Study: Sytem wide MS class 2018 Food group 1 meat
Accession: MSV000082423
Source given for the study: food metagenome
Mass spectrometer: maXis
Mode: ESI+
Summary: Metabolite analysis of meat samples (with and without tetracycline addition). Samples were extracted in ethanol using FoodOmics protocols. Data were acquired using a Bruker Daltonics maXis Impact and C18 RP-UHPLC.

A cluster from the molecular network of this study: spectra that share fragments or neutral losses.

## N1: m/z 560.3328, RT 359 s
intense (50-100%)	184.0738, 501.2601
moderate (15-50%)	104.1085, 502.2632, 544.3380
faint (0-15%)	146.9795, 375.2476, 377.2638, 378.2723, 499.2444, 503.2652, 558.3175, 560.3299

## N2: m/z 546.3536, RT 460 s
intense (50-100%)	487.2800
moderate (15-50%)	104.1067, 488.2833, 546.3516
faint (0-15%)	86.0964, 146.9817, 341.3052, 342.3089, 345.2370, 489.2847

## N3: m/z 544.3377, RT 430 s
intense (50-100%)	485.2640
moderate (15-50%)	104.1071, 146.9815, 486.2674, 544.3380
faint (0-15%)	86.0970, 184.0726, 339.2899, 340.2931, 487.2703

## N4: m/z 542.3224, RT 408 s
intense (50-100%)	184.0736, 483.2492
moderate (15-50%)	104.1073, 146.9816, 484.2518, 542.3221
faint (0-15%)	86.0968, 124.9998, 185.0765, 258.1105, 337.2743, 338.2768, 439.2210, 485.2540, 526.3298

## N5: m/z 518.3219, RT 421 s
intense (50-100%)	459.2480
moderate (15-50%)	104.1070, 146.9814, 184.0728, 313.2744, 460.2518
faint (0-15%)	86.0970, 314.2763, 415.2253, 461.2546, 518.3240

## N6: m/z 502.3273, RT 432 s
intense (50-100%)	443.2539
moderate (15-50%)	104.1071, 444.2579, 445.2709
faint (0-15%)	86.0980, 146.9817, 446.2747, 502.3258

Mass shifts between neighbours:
N2 vs N3: delta m/z 2.0159, +H2
N3 vs N5: delta m/z 26.0158, +C2H2
N3 vs N6: delta m/z 42.0104, +C2H2O
N4 vs N5: delta m/z 24.0005, +C2
N1 vs N4: delta m/z 18.0104, +H2O

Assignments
N3: Ion C26H52NNaO7P+, likely [M+Na]+ of C26H52NO7P; structure open. Likely class: Glycerophospholipids.
N2: LPC 18:0, C26H54NO7P, [M+Na]+ (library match). Compound class: lysophosphatidylcholine.
N5: Tentative: LPC 16:0 (C24H50NO7P, [M+Na]+). (lysophosphatidylcholine)
N6: C24H50NO6P, [M+Na]+: LPC O-16:1 or an isomer (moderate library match). (ether lysophosphatidylcholine)
N4: Ion formula C26H50NNaO7P+; adduct and structure open. Likely class: Glycerophospholipids.
N1: Ion formula C26H52NNaO8P+; adduct and structure open. Likely class: Glycerophospholipids.
